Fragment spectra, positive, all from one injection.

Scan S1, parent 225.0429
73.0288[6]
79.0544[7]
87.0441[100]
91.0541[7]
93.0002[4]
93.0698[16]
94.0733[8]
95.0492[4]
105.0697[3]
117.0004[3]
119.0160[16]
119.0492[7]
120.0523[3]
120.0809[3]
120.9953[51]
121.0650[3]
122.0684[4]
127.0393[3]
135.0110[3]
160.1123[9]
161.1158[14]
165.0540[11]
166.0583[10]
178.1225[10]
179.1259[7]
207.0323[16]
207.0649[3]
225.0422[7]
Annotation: Likely formula C7H12O6S ([M+H]+, ion C7H13O6S+). Confidence 0.95. Observed at 7.2 min.
Candidates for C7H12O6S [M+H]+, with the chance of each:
- O=C(O)CCCS(=O)CC(O)C(=O)O (in silico) 0.15
- none of these 0.85
Peak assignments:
- 73.0288: C3H5O2+
- 79.0544: C6H7+
- 87.0441: C4H7O2+
- 91.0541: C7H7+
- 93.0698: C7H9+
- 95.0492: C6H7O+
- 119.0160: C4H7O2S+
- 120.9953: C3H5O3S+
- 207.0323: C7H11O5S+
- 225.0422: C7H13O6S+ (precursor)

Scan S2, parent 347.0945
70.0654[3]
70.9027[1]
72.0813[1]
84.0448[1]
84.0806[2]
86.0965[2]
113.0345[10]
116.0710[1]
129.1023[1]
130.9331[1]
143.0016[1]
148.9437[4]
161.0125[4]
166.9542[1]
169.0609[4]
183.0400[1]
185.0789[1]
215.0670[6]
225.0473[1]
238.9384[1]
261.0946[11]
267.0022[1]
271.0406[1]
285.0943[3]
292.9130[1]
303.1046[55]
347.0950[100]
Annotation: Likely formula C12H20O10 ([M+Na]+, ion C12H20NaO10+). Confidence 0.97. Observed at 7.3 min.
Peak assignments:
- 261.0946: C9H18NaO7+
- 285.0943: C11H18NaO7+
- 303.1046: C11H20NaO8+
- 347.0950: C12H20NaO10+ (precursor)

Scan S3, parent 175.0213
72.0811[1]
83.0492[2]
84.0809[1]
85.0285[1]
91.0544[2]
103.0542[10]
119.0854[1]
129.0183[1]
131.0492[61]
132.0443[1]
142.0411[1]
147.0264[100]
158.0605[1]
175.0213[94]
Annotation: Ion formula C10H7OS+; adduct and structure open. Confidence 0.95. Observed at 7.5 min.
Peak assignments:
- 103.0542: C8H7+
- 131.0492: C9H7O+
- 147.0264: C9H7S+
- 175.0213: C10H7OS+ (precursor)

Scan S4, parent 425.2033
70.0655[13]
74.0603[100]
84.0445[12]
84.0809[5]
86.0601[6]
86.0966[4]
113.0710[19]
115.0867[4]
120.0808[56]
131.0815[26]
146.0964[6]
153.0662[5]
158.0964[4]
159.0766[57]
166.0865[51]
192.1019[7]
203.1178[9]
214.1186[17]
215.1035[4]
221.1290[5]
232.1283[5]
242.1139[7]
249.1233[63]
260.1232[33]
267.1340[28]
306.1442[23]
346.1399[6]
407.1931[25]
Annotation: Likely formula C19H28N4O7 ([M+H]+, ion C19H29N4O7+). Confidence 1.00. Observed at 7.6 min.
Candidates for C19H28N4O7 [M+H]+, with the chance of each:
- CC(O)C(N)C(=O)NCC(=O)NC(C(=O)NC(Cc1ccccc1)C(=O)O)C(C)O (in silico) 0.11
- CC(O)C(NC(=O)CN)C(=O)NC(C(=O)NC(Cc1ccccc1)C(=O)O)C(C)O (in silico) 0.04
- none of these 0.85
Peak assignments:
- 70.0655: C4H8N+
- 74.0603: C3H8NO+
- 84.0445: C4H6NO+
- 84.0809: C5H10N+
- 86.0601: C4H8NO+
- 113.0710: C5H9N2O+
- 115.0867: C5H11N2O+
- 120.0808: C8H10N+
- 131.0815: C5H11N2O2+
- 146.0964: C10H12N+
- 153.0662: C7H9N2O2+
- 159.0766: C6H11N2O3+
- 166.0865: C9H12NO2+
- 192.1019: C11H14NO2+
- 203.1178: C12H15N2O+
- 214.1186: C9H16N3O3+
- 215.1035: C9H15N2O4+
- 221.1290: C12H17N2O2+
- 242.1139: C10H16N3O4+
- 249.1233: C13H17N2O3+
- 260.1232: C10H18N3O5+
- 267.1340: C13H19N2O4+
- 306.1442: C15H20N3O4+
- 346.1399: C17H20N3O5+
- 407.1931: C19H27N4O6+

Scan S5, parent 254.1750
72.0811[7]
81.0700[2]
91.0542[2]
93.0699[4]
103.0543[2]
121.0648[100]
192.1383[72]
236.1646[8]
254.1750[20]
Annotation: Likely formula C14H23NO3 ([M+H]+, ion C14H24NO3+). Likely class: Phenols. Confidence 0.99. Observed at 7.6 min.
Peak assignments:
- 72.0811: C4H10N+
- 93.0699: C7H9+
- 121.0648: C8H9O+
- 192.1383: C12H18NO+
- 236.1646: C14H22NO2+
- 254.1750: C14H24NO3+ (precursor)

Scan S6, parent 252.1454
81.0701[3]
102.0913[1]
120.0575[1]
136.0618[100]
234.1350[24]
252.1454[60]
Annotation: Likely formula C11H17N5O2 ([M+H]+, ion C11H18N5O2+). Likely class: Imidazopyrimidines. Confidence 0.87. Observed at 7.7 min.
Peak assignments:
- 136.0618: C5H6N5+
- 234.1350: C11H16N5O+
- 252.1454: C11H18N5O2+ (precursor)

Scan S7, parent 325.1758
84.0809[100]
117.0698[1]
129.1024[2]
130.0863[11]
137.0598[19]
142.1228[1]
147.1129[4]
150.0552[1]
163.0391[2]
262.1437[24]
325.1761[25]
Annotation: Likely formula C16H24N2O5 ([M+H]+, ion C16H25N2O5+). Confidence 0.93. Observed at 7.7 min.
Candidates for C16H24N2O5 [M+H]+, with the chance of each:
- COc1cc(CCC(=O)NCCCCC(N)C(=O)O)ccc1O (in silico) 0.07
- COc1cc(CCC(=O)NC(CCCCN)C(=O)O)ccc1O (in silico) 0.05
- none of these 0.88
Peak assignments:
- 84.0809: C5H10N+
- 130.0863: C6H12NO2+
- 137.0598: C8H9O2+
- 147.1129: C6H15N2O2+
- 262.1437: C15H20NO3+
- 325.1761: C16H25N2O5+ (precursor)

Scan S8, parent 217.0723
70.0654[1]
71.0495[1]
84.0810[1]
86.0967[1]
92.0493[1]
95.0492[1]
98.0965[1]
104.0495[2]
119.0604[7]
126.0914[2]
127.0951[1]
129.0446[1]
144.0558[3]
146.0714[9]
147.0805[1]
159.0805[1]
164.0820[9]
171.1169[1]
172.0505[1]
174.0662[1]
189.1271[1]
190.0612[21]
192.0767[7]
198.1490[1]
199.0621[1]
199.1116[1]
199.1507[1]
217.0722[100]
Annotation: Likely formula C10H8N4O2 ([M+H]+, ion C10H9N4O2+). Confidence 0.94. Observed at 7.7 min.
Peak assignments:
- 104.0495: C7H6N+
- 119.0604: C7H7N2+
- 144.0558: C8H6N3+
- 146.0714: C8H8N3+
- 172.0505: C9H6N3O+
- 174.0662: C9H8N3O+
- 190.0612: C9H8N3O2+
- 199.0621: C10H7N4O+
- 217.0722: C10H9N4O2+ (precursor)

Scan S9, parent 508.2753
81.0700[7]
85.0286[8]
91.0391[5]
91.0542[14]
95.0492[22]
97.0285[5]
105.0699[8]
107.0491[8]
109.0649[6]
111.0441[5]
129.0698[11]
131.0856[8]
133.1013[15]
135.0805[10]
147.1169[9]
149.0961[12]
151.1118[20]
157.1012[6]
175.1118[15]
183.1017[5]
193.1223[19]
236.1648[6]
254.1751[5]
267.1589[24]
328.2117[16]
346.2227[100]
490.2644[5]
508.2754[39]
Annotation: Ion formula probably C23H42NO11+. Confidence 0.86. Observed at 7.8 min.
Peak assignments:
- 81.0700: C6H9+
- 85.0286: C4H5O2+
- 91.0391: C3H7O3+
- 91.0542: C7H7+
- 95.0492: C6H7O+
- 97.0285: C5H5O2+
- 105.0699: C8H9+
- 107.0491: C7H7O+
- 109.0649: C7H9O+
- 111.0441: C6H7O2+
- 129.0698: C10H9+
- 131.0856: C10H11+
- 133.1013: C10H13+
- 135.0805: C9H11O+
- 147.1169: C11H15+
- 149.0961: C10H13O+
- 151.1118: C10H15O+
- 157.1012: C12H13+
- 175.1118: C12H15O+
- 183.1017: C10H15O3+
- 193.1223: C12H17O2+
- 236.1648: C14H22NO2+
- 254.1751: C14H24NO3+
- 267.1589: C15H23O4+
- 328.2117: C17H30NO5+
- 346.2227: C17H32NO6+
- 490.2644: C23H40NO10+
- 508.2754: C23H42NO11+ (precursor)

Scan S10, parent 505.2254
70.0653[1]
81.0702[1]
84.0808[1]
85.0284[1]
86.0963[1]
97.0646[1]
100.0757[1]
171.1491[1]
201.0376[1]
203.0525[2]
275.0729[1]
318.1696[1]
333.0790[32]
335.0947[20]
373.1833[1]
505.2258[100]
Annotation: Likely formula C21H38O12 ([M+Na]+, ion C21H38NaO12+). Confidence 0.94. Observed at 7.9 min.
Peak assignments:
- 203.0525: C6H12NaO6+
- 275.0729: C9H16NaO8+
- 333.0790: C11H18NaO10+
- 335.0947: C11H20NaO10+
- 373.1833: C16H30NaO8+
- 505.2258: C21H38NaO12+ (precursor)

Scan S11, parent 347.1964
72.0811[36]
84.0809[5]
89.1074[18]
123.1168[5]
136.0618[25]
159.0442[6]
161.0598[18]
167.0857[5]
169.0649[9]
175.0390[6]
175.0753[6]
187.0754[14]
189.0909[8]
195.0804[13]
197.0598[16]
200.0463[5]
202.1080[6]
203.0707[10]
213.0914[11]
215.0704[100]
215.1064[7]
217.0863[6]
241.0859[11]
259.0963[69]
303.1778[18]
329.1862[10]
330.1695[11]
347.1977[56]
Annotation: Likely formula C19H26N2O4 ([M+H]+, ion C19H27N2O4+). Confidence 0.82. Observed at 7.9 min.
Peak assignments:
- 72.0811: C4H10N+
- 84.0809: C5H10N+
- 89.1074: C4H13N2+
- 123.1168: C9H15+
- 159.0442: C10H7O2+
- 161.0598: C10H9O2+
- 167.0857: C13H11+
- 169.0649: C12H9O+
- 175.0390: C10H7O3+
- 175.0753: C11H11O2+
- 187.0754: C12H11O2+
- 189.0909: C12H13O2+
- 202.1080: C9H16NO4+
- 203.0707: C12H11O3+
- 213.0914: C14H13O2+
- 215.0704: C13H11O3+
- 215.1064: C14H15O2+
- 217.0863: C13H13O3+
- 259.0963: C15H15O4+
- 329.1862: C19H25N2O3+
- 330.1695: C19H24NO4+
- 347.1977: C19H27N2O4+ (precursor)

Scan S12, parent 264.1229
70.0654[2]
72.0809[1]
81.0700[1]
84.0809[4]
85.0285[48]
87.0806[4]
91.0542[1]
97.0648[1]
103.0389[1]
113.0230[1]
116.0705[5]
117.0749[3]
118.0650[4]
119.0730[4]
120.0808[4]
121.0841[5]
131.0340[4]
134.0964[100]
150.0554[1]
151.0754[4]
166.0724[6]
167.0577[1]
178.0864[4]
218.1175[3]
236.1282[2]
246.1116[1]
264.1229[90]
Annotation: Ion formula probably C14H18NO4+. Confidence 0.85. Observed at 7.9 min.
Peak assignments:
- 85.0285: C4H5O2+
- 116.0705: C5H10NO2+
- 118.0650: C8H8N+
- 120.0808: C8H10N+
- 134.0964: C9H12N+
- 178.0864: C10H12NO2+
- 264.1229: C14H18NO4+ (precursor)

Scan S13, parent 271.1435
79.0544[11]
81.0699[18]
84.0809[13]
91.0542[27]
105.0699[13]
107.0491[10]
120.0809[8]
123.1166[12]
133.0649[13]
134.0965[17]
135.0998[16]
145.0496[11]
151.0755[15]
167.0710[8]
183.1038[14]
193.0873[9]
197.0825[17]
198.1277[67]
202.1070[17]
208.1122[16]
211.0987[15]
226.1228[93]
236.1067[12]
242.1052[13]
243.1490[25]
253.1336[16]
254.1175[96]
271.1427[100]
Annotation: Ion formula probably C16H19N2O2+. Confidence 0.55. Observed at 8.0 min.
Peak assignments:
- 79.0544: C6H7+
- 81.0699: C6H9+
- 84.0809: C5H10N+
- 91.0542: C7H7+
- 105.0699: C8H9+
- 107.0491: C7H7O+
- 120.0809: C8H10N+
- 123.1166: C9H15+
- 133.0649: C9H9O+
- 134.0965: C9H12N+
- 151.0755: C9H11O2+
- 183.1038: C13H13N+•
- 198.1277: C14H16N+
- 208.1122: C15H14N+
- 211.0987: C14H13NO+•
- 226.1228: C15H16NO+
- 236.1067: C16H14NO+
- 242.1052: C14H14N2O2+•
- 243.1490: C15H19N2O+
- 253.1336: C16H17N2O+
- 254.1175: C16H16NO2+
- 271.1427: C16H19N2O2+ (precursor)

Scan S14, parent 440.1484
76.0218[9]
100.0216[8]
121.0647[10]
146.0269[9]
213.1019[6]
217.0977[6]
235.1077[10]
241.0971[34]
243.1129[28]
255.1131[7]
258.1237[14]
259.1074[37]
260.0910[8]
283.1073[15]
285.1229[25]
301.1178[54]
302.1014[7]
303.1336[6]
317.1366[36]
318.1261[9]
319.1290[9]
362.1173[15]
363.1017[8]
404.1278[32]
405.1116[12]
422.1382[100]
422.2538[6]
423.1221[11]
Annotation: Likely formula C19H25N3O7S ([M+H]+, ion C19H26N3O7S+). Confidence 0.81. Observed at 8.0 min.
Peak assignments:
- 76.0218: C2H6NS+
- 100.0216: C4H6NS+
- 121.0647: C8H9O+
- 146.0269: C5H8NO2S+
- 213.1019: C13H13N2O+
- 217.0977: C12H13N2O2+
- 235.1077: C12H15N2O3+
- 241.0971: C14H13N2O2+
- 243.1129: C14H15N2O2+
- 255.1131: C15H15N2O2+
- 258.1237: C14H16N3O2+
- 259.1074: C14H15N2O3+
- 283.1073: C16H15N2O3+
- 285.1229: C16H17N2O3+
- 301.1178: C16H17N2O4+
- 303.1336: C16H19N2O4+
- 317.1366: C16H19N3O4+•
- 318.1261: C16H20N3O2S+
- 319.1290: C16H19N2O5+
- 362.1173: C17H20N3O4S+
- 363.1017: C17H19N2O5S+
- 404.1278: C19H22N3O5S+
- 405.1116: C19H21N2O6S+
- 422.1382: C19H24N3O6S+
- 423.1221: C19H23N2O7S+

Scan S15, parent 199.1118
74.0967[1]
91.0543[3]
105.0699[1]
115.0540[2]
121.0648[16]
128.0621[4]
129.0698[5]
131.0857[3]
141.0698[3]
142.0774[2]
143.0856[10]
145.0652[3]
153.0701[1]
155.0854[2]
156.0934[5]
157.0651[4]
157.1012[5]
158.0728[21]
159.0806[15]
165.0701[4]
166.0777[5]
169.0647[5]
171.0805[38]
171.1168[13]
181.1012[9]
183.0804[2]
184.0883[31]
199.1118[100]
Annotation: Ion formula C14H15O+; adduct and structure open. Confidence 1.00. Observed at 8.1 min.
Peak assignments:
- 91.0543: C7H7+
- 115.0540: C9H7+
- 121.0648: C8H9O+
- 128.0621: C10H8+•
- 129.0698: C10H9+
- 131.0857: C10H11+
- 141.0698: C11H9+
- 143.0856: C11H11+
- 145.0652: C10H9O+
- 155.0854: C12H11+
- 156.0934: C12H12+•
- 157.0651: C11H9O+
- 157.1012: C12H13+
- 158.0728: C11H10O+•
- 159.0806: C11H11O+
- 165.0701: C13H9+
- 166.0777: C13H10+•
- 169.0647: C12H9O+
- 171.0805: C12H11O+
- 171.1168: C13H15+
- 181.1012: C14H13+
- 183.0804: C13H11O+
- 184.0883: C13H12O+•
- 199.1118: C14H15O+ (precursor)

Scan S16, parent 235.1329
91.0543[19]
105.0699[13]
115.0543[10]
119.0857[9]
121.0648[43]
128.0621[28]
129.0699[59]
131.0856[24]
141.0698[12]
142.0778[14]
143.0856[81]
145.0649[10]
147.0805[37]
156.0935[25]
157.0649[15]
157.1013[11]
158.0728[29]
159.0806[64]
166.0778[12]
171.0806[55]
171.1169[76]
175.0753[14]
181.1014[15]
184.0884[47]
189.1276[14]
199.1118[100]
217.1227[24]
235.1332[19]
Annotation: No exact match. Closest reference: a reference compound, C=C1C(=O)OC2CC(C)C3CC(=O)C(=O)C3(C)CC12 ([M+H]+ 263.1278), shifted by -27.9949 (-CO). So [M+H]+ of C14H18O3. The link is tentative. Observed at 8.1 min.
Peak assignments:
- 91.0543: C7H7+
- 105.0699: C8H9+
- 115.0543: C9H7+
- 119.0857: C9H11+
- 128.0621: C10H8+•
- 129.0699: C10H9+
- 131.0856: C10H11+
- 141.0698: C11H9+
- 142.0778: C11H10+•
- 143.0856: C11H11+
- 145.0649: C10H9O+
- 147.0805: C10H11O+
- 156.0935: C12H12+•
- 157.1013: C12H13+
- 158.0728: C11H10O+•
- 159.0806: C11H11O+
- 166.0778: C13H10+•
- 171.0806: C12H11O+
- 171.1169: C13H15+
- 175.0753: C11H11O2+
- 181.1014: C14H13+
- 184.0884: C13H12O+•
- 189.1276: C13H17O+
- 199.1118: C14H15O+
- 217.1227: C14H17O2+
- 235.1332: C14H19O3+ (precursor)

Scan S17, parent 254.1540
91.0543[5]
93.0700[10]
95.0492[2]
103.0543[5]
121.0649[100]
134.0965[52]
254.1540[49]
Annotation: Ion formula C17H20NO+; adduct and structure open. Confidence 0.99. Observed at 8.2 min.
Peak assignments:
- 91.0543: C7H7+
- 93.0700: C7H9+
- 103.0543: C8H7+
- 121.0649: C8H9O+
- 134.0965: C9H12N+
- 254.1540: C17H20NO+ (precursor)

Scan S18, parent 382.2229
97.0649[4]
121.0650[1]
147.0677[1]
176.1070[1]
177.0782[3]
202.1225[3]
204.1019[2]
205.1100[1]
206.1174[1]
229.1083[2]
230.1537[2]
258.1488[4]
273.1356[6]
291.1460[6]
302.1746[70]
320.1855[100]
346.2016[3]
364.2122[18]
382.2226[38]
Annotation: Likely formula C20H31NO6 ([M+H]+, ion C20H32NO6+). Confidence 0.95. Observed at 8.2 min.
Peak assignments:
- 302.1746: C18H24NO3+
- 320.1855: C18H26NO4+
- 364.2122: C20H30NO5+
- 382.2226: C20H32NO6+ (precursor)

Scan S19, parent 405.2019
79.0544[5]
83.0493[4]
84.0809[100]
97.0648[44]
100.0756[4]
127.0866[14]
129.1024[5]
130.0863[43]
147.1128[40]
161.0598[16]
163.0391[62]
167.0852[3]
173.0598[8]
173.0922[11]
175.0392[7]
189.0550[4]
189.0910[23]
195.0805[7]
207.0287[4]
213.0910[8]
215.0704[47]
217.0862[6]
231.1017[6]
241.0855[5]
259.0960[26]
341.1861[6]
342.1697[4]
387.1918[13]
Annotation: Likely formula C21H28N2O6 ([M+H]+, ion C21H29N2O6+). Confidence 0.94. Observed at 8.2 min.
Peak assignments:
- 79.0544: C6H7+
- 84.0809: C5H10N+
- 97.0648: C6H9O+
- 127.0866: C6H11N2O+
- 129.1024: C6H13N2O+
- 130.0863: C6H12NO2+
- 147.1128: C6H15N2O2+
- 161.0598: C10H9O2+
- 163.0391: C9H7O3+
- 173.0598: C11H9O2+
- 173.0922: C7H13N2O3+
- 175.0392: C10H7O3+
- 189.0550: C11H9O3+
- 189.0910: C12H13O2+
- 195.0805: C14H11O+
- 213.0910: C14H13O2+
- 215.0704: C13H11O3+
- 217.0862: C13H13O3+
- 231.1017: C14H15O3+
- 241.0855: C15H13O3+
- 259.0960: C15H15O4+
- 341.1861: C20H25N2O3+
- 342.1697: C20H24NO4+
- 387.1918: C21H27N2O5+

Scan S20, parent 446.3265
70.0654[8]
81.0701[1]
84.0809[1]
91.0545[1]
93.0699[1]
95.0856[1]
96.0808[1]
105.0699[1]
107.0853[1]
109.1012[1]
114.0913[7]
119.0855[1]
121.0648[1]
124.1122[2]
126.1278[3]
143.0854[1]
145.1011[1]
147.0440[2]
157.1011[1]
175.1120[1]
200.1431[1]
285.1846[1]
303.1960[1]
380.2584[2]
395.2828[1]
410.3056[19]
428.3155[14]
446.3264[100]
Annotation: Ion formula C27H44NO4+; adduct and structure open. Confidence 1.00. Observed at 8.3 min.
Peak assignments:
- 70.0654: C4H8N+
- 81.0701: C6H9+
- 84.0809: C5H10N+
- 91.0545: C7H7+
- 93.0699: C7H9+
- 95.0856: C7H11+
- 96.0808: C6H10N+
- 105.0699: C8H9+
- 107.0853: C8H11+
- 109.1012: C8H13+
- 114.0913: C6H12NO+
- 119.0855: C9H11+
- 121.0648: C8H9O+
- 124.1122: C8H14N+
- 126.1278: C8H16N+
- 143.0854: C11H11+
- 145.1011: C11H13+
- 147.0440: C9H7O2+
- 157.1011: C12H13+
- 175.1120: C12H15O+
- 200.1431: C14H18N+
- 285.1846: C19H25O2+
- 303.1960: C19H27O3+
- 380.2584: C25H34NO2+
- 410.3056: C27H40NO2+
- 428.3155: C27H42NO3+
- 446.3264: C27H44NO4+ (precursor)

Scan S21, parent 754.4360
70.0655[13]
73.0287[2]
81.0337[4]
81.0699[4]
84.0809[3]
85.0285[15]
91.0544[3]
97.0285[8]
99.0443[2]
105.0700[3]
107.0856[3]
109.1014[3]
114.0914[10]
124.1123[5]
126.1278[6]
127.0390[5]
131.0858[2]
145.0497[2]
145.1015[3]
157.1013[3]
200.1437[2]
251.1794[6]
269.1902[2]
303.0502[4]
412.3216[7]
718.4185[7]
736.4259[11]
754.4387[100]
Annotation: Likely formula C39H63NO13 ([M+H]+, ion C39H64NO13+). Confidence 0.98. Observed at 8.4 min.
Candidates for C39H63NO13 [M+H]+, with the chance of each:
- CC1CCC2(NC1)OC1CC3C4CC=C5CC(OC6OC(CO)C(OC7OC(CO)C(O)C(O)C7O)C(O)C6O)CCC5(C)C4CC(O)C3(C)C1C2C (in silico) 0.15
- none of these 0.85
Peak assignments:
- 70.0655: C4H8N+
- 73.0287: C3H5O2+
- 81.0337: C5H5O+
- 81.0699: C6H9+
- 84.0809: C5H10N+
- 85.0285: C4H5O2+
- 91.0544: C7H7+
- 97.0285: C5H5O2+
- 99.0443: C5H7O2+
- 105.0700: C8H9+
- 107.0856: C8H11+
- 109.1014: C8H13+
- 114.0914: C6H12NO+
- 124.1123: C8H14N+
- 126.1278: C8H16N+
- 127.0390: C6H7O3+
- 131.0858: C10H11+
- 145.0497: C6H9O4+
- 145.1015: C11H13+
- 157.1013: C12H13+
- 200.1437: C14H18N+
- 251.1794: C19H23+
- 269.1902: C19H25O+
- 303.0502: C15H11O7+
- 412.3216: C27H42NO2+
- 718.4185: C39H60NO11+
- 736.4259: C39H62NO12+
- 754.4387: C39H64NO13+ (precursor)

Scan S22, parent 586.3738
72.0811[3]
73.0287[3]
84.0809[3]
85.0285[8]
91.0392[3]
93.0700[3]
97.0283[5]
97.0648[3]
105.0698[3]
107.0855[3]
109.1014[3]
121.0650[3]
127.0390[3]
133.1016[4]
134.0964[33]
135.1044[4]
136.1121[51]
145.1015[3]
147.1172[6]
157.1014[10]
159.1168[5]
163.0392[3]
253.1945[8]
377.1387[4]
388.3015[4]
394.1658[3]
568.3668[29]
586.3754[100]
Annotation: Ion formula C34H52NO7+; adduct and structure open. Likely class: Steroids and steroid derivatives. Confidence 0.93. Observed at 8.4 min.
Peak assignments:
- 72.0811: C4H10N+
- 73.0287: C3H5O2+
- 84.0809: C5H10N+
- 85.0285: C4H5O2+
- 91.0392: C3H7O3+
- 93.0700: C7H9+
- 97.0283: C5H5O2+
- 97.0648: C6H9O+
- 105.0698: C8H9+
- 107.0855: C8H11+
- 109.1014: C8H13+
- 121.0650: C8H9O+
- 127.0390: C6H7O3+
- 133.1016: C10H13+
- 134.0964: C9H12N+
- 136.1121: C9H14N+
- 145.1015: C11H13+
- 147.1172: C11H15+
- 157.1014: C12H13+
- 159.1168: C12H15+
- 163.0392: C9H7O3+
- 253.1945: C19H25+
- 388.3015: C28H38N+
- 586.3754: C34H52NO7+ (precursor)

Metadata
Organism or sample type: Solanum lycopersicum
MS platform: Q Exactive
Preparation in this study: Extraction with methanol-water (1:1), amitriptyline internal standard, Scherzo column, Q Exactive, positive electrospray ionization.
Extract: methanol-water (1:1)
Material: Leaves
Method: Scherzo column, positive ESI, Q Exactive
Study: Tomato Endophyte Positive Mode
